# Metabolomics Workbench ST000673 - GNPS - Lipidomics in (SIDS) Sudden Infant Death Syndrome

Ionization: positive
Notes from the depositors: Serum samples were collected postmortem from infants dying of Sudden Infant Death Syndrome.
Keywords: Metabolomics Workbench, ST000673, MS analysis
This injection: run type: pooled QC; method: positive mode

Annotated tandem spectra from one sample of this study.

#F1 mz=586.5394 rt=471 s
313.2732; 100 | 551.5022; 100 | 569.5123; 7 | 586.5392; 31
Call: Fragments are those of a diacylglycerol. Mass fits DG 16:0_16:0, C35H68O5, as [M+NH4]+.
Peak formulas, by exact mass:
  313.2732 C19H37O3+
  551.5022 C35H67O4+ (loss of H2O + NH3)
  569.5123 C35H69O5+ (loss of NH3)
  586.5392 precursor

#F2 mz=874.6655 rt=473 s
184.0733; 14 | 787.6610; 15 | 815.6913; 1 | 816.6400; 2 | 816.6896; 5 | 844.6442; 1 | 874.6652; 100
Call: Lipid: PC O-44:7 (C52H92NO7P, [M+H]+).
Peak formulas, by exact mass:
  184.0733 C5H15NO4P+
  816.6400 C50H89O6P+•
  874.6652 precursor

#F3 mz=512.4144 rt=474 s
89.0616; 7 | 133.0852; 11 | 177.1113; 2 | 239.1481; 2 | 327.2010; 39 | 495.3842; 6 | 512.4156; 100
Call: Ion C26H58NO8+, likely [M+NH4]+ of C26H54O8; structure open. Class: Organooxygen compounds.
Candidates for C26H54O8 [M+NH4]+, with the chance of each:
  14% Dodecylheptaglycol, CCCCCCCCCCCCOCCOCCOCCOCCOCCOCCOCCO
  7% CCCCCCCCCCC(C)OCCOCCOCCOCCOCCOCCOCCO (in silico)
  6% CCCCCCCC(CCCC)OCCOCCOCCOCCOCCOCCOCCO
  73% other
Peak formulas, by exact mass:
  133.0852 C6H13O3+
  177.1113 C8H17O4+
  239.1481 C10H23O6+
  327.2010 C14H31O8+
  512.4156 precursor

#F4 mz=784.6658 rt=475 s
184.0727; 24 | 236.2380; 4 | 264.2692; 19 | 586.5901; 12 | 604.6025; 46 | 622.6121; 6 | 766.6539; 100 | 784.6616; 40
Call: Ion C46H90NO8+, likely [M+H]+ of C46H89NO8; structure open. Class: Sphingolipids.
Peak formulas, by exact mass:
  184.0727 C9H12O4+•
  236.2380 C16H30N+
  264.2692 C18H34N+
  586.5901 C40H76NO+
  604.6025 C40H78NO2+
  622.6121 C40H80NO3+
  766.6539 C46H88NO7+ (loss of H2O)
  784.6616 precursor

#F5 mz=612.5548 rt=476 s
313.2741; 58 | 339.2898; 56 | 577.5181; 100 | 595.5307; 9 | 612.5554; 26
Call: DG 16:0_18:1, C37H70O5, [M+NH4]+; diacylglycerol by its class-specific fragments. Double-bond positions are not determined.
Peak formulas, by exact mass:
  313.2741 C19H37O3+
  339.2898 C21H39O3+
  577.5181 C37H69O4+ (loss of H2O + NH3)
  595.5307 C37H71O5+ (loss of NH3)
  612.5554 precursor

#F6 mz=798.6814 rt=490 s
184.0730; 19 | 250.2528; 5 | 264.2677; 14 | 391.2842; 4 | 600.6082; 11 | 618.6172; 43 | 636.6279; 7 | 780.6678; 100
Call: Ion C47H92NO8+, likely [M+H]+ of C47H91NO8; structure open.
Peak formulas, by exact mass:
  184.0730 C9H12O4+•
  250.2528 C17H32N+
  264.2677 C18H34N+
  600.6082 C41H78NO+
  618.6172 C41H80NO2+
  636.6279 C41H82NO3+
  780.6678 C47H90NO7+ (loss of H2O)

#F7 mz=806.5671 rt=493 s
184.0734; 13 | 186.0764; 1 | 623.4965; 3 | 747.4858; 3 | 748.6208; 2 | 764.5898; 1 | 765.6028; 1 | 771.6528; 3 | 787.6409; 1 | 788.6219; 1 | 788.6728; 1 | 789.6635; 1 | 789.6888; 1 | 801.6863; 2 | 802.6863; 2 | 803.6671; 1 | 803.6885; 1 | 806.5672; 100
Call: Lipid: PC 38:6 (C46H80NO8P, [M+H]+). Only the total of carbons and double bonds is known.
Peak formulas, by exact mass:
  184.0734 C5H15NO4P+
  806.5672 precursor

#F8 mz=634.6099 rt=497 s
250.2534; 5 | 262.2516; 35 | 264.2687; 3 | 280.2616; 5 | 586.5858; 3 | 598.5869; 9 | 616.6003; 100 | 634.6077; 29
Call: Ion C41H80NO3+, likely [M+H]+ of C41H79NO3; structure open.
Peak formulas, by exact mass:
  250.2534 C17H32N+
  262.2516 C18H32N+
  616.6003 C41H78NO2+ (loss of H2O)
  634.6077 precursor

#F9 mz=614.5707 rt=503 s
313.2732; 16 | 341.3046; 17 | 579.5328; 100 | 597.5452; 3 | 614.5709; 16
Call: Ion formula probably C37H76NO5+.
Peak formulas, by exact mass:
  313.2732 C19H37O3+
  341.3046 C21H41O3+
  579.5328 C37H71O4+ (loss of H2O + NH3)
  614.5709 precursor

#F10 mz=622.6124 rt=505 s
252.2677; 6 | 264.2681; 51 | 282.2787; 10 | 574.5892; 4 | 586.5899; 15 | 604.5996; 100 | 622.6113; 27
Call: Cer 18:1;O2/22:0, C40H79NO3, [M+H]+; ceramide by its class-specific fragments.
Peak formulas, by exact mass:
  252.2677 C17H34N+
  264.2681 C18H34N+
  282.2787 C18H36NO+
  586.5899 C40H76NO+ (loss of 2 H2O)
  604.5996 C40H78NO2+ (loss of H2O)
  622.6113 precursor

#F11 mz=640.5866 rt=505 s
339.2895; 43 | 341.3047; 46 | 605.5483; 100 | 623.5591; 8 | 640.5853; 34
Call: Fragments are those of a diacylglycerol. Mass fits DG 18:0_18:1, C39H74O5, as [M+NH4]+.
Peak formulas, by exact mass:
  339.2895 C21H39O3+
  341.3047 C21H41O3+
  605.5483 C39H73O4+ (loss of H2O + NH3)
  623.5591 C39H75O5+ (loss of NH3)
  640.5853 precursor

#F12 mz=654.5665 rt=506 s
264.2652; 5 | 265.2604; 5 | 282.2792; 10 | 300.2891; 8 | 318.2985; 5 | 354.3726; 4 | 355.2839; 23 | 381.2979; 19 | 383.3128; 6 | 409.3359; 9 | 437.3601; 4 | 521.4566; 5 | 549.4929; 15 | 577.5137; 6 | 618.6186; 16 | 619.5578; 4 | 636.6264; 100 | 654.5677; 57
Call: Level 3: TG 36:1 | C39H72O6 | [M+NH4]+.
Peak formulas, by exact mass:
  282.2792 C18H36NO+
  300.2891 C18H38NO2+
  318.2985 C18H40NO3+
  355.2839 C21H39O4+
  381.2979 C23H41O4+
  521.4566 C33H61O4+
  549.4929 C38H63NO+•
  654.5677 precursor

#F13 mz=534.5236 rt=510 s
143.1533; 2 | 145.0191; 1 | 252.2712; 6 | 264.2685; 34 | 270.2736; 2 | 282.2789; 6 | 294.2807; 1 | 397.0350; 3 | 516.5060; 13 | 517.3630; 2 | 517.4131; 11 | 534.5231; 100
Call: Fragments are those of a ceramide. Mass fits Cer 18:1;O2/17:0, C35H69NO3, as [M+H-H2O]+.
Peak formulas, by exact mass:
  264.2685 C18H34N+
  282.2789 C18H36NO+
  534.5231 precursor

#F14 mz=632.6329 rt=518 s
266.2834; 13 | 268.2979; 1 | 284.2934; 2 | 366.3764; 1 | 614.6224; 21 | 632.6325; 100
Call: The ion is C42H82NO2+.
Peak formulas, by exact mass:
  266.2834 C18H36N+
  284.2934 C18H38NO+
  614.6224 C42H80NO+ (loss of H2O)
  632.6325 precursor

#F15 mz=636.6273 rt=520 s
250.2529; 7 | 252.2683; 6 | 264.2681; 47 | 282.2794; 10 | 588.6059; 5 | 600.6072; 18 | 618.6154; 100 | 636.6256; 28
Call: Lipid: Cer 18:1;O2/23:0 (C41H81NO3, [M+H]+). Double-bond positions are not determined.
Peak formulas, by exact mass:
  250.2529 C17H32N+
  252.2683 C17H34N+
  264.2681 C18H34N+
  282.2794 C18H36NO+
  588.6059 C40H78NO+ (loss of CH4O2)
  600.6072 C41H78NO+ (loss of 2 H2O)
  618.6154 C41H80NO2+ (loss of H2O)
  636.6256 precursor

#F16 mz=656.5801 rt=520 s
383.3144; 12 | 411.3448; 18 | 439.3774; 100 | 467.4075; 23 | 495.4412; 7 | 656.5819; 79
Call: Level 3: TG 36:0 | C39H74O6 | [M+NH4]+.
Peak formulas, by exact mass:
  383.3144 C23H43O4+
  411.3448 C25H47O4+
  439.3774 C27H51O4+
  467.4075 C29H55O4+
  495.4412 C31H59O4+
  656.5819 precursor

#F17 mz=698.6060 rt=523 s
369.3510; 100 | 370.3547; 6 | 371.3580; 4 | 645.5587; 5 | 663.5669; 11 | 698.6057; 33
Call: Ion C45H80NO4+, likely [M+NH4]+ of C45H76O4; structure open.
Peak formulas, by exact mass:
  369.3510 C27H45+
  645.5587 C45H73O2+ (loss of 2 H2O + NH3)
  663.5669 C45H75O3+ (loss of H2O + NH3)
  698.6057 precursor

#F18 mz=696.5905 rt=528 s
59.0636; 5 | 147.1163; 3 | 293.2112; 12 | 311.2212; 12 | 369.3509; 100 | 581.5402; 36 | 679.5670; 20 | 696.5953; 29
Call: The ion is C45H78NO4+. Class: Steroids and steroid derivatives.
Peak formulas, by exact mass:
  293.2112 C18H29O3+
  311.2212 C18H31O4+
  369.3509 C27H45+
  679.5670 C45H75O4+ (loss of NH3)
  696.5953 precursor

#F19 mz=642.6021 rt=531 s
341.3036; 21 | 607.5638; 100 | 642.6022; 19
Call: Head-group and chain ions give diacylglycerol: DG 18:0_18:0, C39H76O5, [M+NH4]+. The spectrum gives chain length, not branching or attachment site.
Peak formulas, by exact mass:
  341.3036 C21H41O3+
  607.5638 C39H75O4+ (loss of H2O + NH3)
  642.6022 precursor

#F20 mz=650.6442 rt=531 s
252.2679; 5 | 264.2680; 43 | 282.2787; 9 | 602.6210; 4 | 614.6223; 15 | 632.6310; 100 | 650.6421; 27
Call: Lipid: Cer 18:1;O2/24:0 (C42H83NO3, [M+H]+).
Peak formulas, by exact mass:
  252.2679 C17H34N+
  264.2680 C18H34N+
  282.2787 C18H36NO+
  614.6223 C42H80NO+ (loss of 2 H2O)
  632.6310 C42H82NO2+ (loss of H2O)
  650.6421 precursor

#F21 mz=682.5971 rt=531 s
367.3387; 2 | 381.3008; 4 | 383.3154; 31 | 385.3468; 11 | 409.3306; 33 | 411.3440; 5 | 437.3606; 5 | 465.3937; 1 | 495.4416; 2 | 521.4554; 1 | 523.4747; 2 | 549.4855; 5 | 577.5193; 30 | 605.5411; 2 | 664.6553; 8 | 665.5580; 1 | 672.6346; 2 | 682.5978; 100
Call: Level 3: TG 38:1 | C41H76O6 | [M+NH4]+.
Peak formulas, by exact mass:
  381.3008 C23H41O4+
  383.3154 C23H43O4+
  409.3306 C25H45O4+
  437.3606 C27H49O4+
  465.3937 C29H53O4+
  495.4416 C31H59O4+
  521.4554 C33H61O4+
  523.4747 C33H63O4+
  549.4855 C35H65O4+
  577.5193 C37H69O4+
  682.5978 precursor

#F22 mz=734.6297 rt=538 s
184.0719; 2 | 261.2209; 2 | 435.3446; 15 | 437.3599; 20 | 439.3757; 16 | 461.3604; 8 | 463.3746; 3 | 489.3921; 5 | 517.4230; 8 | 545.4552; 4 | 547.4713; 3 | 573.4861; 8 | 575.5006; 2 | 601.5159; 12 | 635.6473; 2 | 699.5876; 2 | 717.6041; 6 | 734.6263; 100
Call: Level 3: TG 42:3 | C45H80O6 | [M+NH4]+. Sum composition; the individual chains are not resolved.
Peak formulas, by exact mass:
  261.2209 C18H29O+
  435.3446 C27H47O4+
  437.3599 C27H49O4+
  439.3757 C27H51O4+
  461.3604 C29H49O4+
  489.3921 C31H53O4+
  517.4230 C33H57O4+
  545.4552 C35H61O4+
  547.4713 C35H63O4+
  573.4861 C37H65O4+
  575.5006 C37H67O4+
  601.5159 C39H69O4+
  717.6041 C45H81O6+ (loss of NH3)
  734.6263 precursor

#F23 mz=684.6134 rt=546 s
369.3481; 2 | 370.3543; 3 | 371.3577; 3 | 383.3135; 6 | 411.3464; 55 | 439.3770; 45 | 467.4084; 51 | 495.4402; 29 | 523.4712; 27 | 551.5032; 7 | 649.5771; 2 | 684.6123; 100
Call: triacylglycerol; TG 38:0; C41H78O6; [M+NH4]+.
Peak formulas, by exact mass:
  383.3135 C23H43O4+
  411.3464 C25H47O4+
  439.3770 C27H51O4+
  467.4084 C29H55O4+
  495.4402 C31H59O4+
  523.4712 C33H63O4+
  551.5032 C35H67O4+
  684.6123 precursor

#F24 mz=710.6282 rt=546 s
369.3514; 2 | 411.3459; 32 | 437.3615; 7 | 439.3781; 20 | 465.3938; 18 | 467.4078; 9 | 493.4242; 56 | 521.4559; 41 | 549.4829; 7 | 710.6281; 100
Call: triacylglycerol; TG 40:1; C43H80O6; [M+NH4]+. Sum composition; the individual chains are not resolved.
Peak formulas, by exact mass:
  369.3514 C27H45+
  411.3459 C25H47O4+
  437.3615 C27H49O4+
  439.3781 C27H51O4+
  465.3938 C29H53O4+
  467.4078 C29H55O4+
  493.4242 C31H57O4+
  521.4559 C33H61O4+
  710.6281 precursor

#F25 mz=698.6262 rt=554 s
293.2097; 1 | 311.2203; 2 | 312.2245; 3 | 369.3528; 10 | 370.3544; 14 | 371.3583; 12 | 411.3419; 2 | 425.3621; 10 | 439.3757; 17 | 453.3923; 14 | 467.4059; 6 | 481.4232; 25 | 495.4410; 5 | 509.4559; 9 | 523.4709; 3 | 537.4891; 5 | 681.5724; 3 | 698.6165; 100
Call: [M+NH4]+ of TG 39:0, C42H80O6 (rule-based lipid annotation).
Peak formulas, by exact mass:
  293.2097 C18H29O3+
  311.2203 C18H31O4+
  369.3528 C27H45+
  425.3621 C26H49O4+
  439.3757 C27H51O4+
  453.3923 C28H53O4+
  481.4232 C30H57O4+
  495.4410 C31H59O4+
  509.4559 C32H61O4+
  523.4709 C33H63O4+
  537.4891 C34H65O4+

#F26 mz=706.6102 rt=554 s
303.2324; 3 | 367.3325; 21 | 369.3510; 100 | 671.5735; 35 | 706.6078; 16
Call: Lipid CE 20:4;O (C47H76O3, [M+NH4]+); chains and positions are not fixed.
Peak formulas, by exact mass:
  369.3510 C27H45+
  671.5735 C47H75O2+ (loss of H2O + NH3)
  706.6078 precursor

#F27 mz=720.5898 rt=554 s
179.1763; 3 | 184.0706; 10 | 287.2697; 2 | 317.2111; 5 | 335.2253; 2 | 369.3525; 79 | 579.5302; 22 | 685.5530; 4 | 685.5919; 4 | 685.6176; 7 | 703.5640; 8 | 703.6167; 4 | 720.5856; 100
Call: Unknown.

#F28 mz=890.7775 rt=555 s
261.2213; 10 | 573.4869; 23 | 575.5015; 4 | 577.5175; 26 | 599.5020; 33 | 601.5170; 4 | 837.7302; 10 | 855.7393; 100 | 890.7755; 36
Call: Ion C55H104NO7+, likely [M+NH4]+ of C55H100O7; structure open.
Peak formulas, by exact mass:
  261.2213 C18H29O+
  573.4869 C37H65O4+
  575.5015 C37H67O4+
  577.5175 C37H69O4+
  601.5170 C39H69O4+
  837.7302 C55H97O5+ (loss of 2 H2O + NH3)
  855.7393 C55H99O6+ (loss of H2O + NH3)
  890.7755 precursor

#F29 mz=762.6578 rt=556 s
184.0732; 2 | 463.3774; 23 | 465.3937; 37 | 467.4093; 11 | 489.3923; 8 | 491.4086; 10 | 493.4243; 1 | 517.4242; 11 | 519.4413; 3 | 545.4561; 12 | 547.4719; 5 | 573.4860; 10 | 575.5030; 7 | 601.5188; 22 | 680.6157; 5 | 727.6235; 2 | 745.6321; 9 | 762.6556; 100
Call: [M+NH4]+ of TG 44:3, C47H84O6 (rule-based lipid annotation).
Peak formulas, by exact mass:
  463.3774 C29H51O4+
  465.3937 C29H53O4+
  467.4093 C29H55O4+
  489.3923 C31H53O4+
  491.4086 C31H55O4+
  517.4242 C33H57O4+
  519.4413 C33H59O4+
  545.4561 C35H61O4+
  547.4719 C35H63O4+
  573.4860 C37H65O4+
  575.5030 C37H67O4+
  601.5188 C39H69O4+
  680.6157 C42H82NO5+ (loss of C5H6O)
  727.6235 C47H83O5+ (loss of H2O + NH3)
  745.6321 C47H85O6+ (loss of NH3)
  762.6556 precursor
